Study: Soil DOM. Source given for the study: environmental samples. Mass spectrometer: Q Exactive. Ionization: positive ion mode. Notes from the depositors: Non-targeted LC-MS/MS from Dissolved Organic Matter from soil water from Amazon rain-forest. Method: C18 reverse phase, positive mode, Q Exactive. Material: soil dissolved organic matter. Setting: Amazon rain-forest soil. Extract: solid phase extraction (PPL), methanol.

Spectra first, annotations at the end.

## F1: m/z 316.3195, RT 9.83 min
85.1009	3	C6H13+
88.0754	11
102.0910	1
106.0858	24
298.3086	1	C19H40NO+ (H2O lost)
316.3196	100	C19H42NO2+ precursor
## F2: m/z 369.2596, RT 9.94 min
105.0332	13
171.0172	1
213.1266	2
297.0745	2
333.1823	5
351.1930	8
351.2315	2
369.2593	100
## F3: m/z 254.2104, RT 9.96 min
79.0542	4	C6H7+ (C9H21NO2 lost)
81.0697	18	C6H9+ (C9H19NO2 lost)
83.0853	11	C6H11+ (C9H17NO2 lost)
85.1011	4	C6H13+ (C9H15NO2 lost)
93.0694	9	C7H9+ (C8H19NO2 lost)
95.0852	32	C7H11+ (C8H17NO2 lost)
96.0803	3	C6H10N+ (C9H18O2 lost)
97.0648	3	C6H9O+ (C9H19NO lost)
97.1011	7	C7H13+ (C8H15NO2 lost)
107.0850	9	C8H11+ (C7H17NO2 lost)
109.1010	22	C8H13+ (C7H15NO2 lost)
111.1163	2	C8H15+ (C7H13NO2 lost)
114.0913	3	C6H12NO+ (C9H16O lost)
121.1008	15	C9H13+ (C6H15NO2 lost)
124.1117	8	C8H14N+ (C7H14O2 lost)
135.1165	14	C10H15+ (C5H13NO2 lost)
138.1272	14	C9H16N+ (C6H12O2 lost)
149.1323	4	C11H17+ (C4H11NO2 lost)
152.1429	17	C10H18N+ (C5H10O2 lost)
166.1582	8	C11H20N+ (C4H8O2 lost)
191.1785	15	C14H23+ (CH5NO2 lost)
201.1616	3
208.2051	36	C14H26N+ (CH2O2 lost)
209.1902	4
218.1897	9	C15H24N+ (2 H2O lost)
226.2156	9	C14H28NO+ (CO lost)
236.2004	11	C15H26NO+ (H2O lost)
254.2104	100	C15H28NO2+ precursor
## F4: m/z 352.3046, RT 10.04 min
83.0853	10	C6H11+
85.1010	72	C6H13+
89.0594	100
95.0851	1
99.1167	1
107.0698	5	C4H11O3+
133.0854	63
141.1635	2
151.0960	10	C6H15O4+
168.9151	1
177.1114	18
195.1219	93	C8H19O5+ (C10H23N lost)
234.2976	1
268.0736	1
317.2109	2
335.1657	1
335.2777	88	C18H39O5+ (NH3 lost)
## F5: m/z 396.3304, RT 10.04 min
83.0853	15	C6H11+
85.1010	58	C6H13+
89.0594	100	C4H9O2+
91.9140	2
93.0692	1
95.0854	2
97.1007	2
99.1164	2
117.0907	2
122.8715	1
124.9621	2
133.0854	79	C6H13O3+
151.0962	6	C6H15O4+
154.1220	3
177.1116	15	C8H17O4+
186.1480	9	C10H20NO2+
189.9331	2
195.1220	6	C8H19O5+
197.2004	7
198.2041	9
239.1481	39	C10H23O6+ (C10H23N lost)
344.9087	2
351.2324	2
367.7228	2
378.3549	9
379.3038	56	C20H43O6+ (NH3 lost)

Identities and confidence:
F1 (316.3195): Composition C19H42NO2+; not identified further.
F2 (369.2596): No annotation.
F3 (254.2104): Composition C15H28NO2+; not identified further.
F4 (352.3046): C18H42NO5+; most likely C18H38O5 as [M+NH4]+. No structure assigned. Likely class: Organooxygen compounds.
Chance of each structure for C18H38O5 [M+NH4]+: 0.37 2-[2-[2-(2-decoxyethoxy)ethoxy]ethoxy]ethanol, CCCCCCCCCCOCCOCCOCCOCCO | 0.05 2-[2-[2-[2-(8-methylnonoxy)ethoxy]ethoxy]ethoxy]ethanol, CC(C)CCCCCCCOCCOCCOCCOCCO | 0.58 other
F5 (396.3304): C20H46NO6+; most likely C20H42O6 as [M+NH4]+. No structure assigned.
Chance of each structure for C20H42O6 [M+NH4]+: 0.52 2-[2-[2-[2-(2-decoxyethoxy)ethoxy]ethoxy]ethoxy]ethanol, CCCCCCCCCCOCCOCCOCCOCCOCCO | 0.06 CCCCC(C)CCCCOCCOCCOCCOCCOCCO | 0.05 CCCCCCC(C)CCOCCOCCOCCOCCOCCO | 0.04 CC(C)CCCCCCCOCCOCCOCCOCCOCCO | 0.04 CCCCCC(C)CCCOCCOCCOCCOCCOCCO | 0.29 other
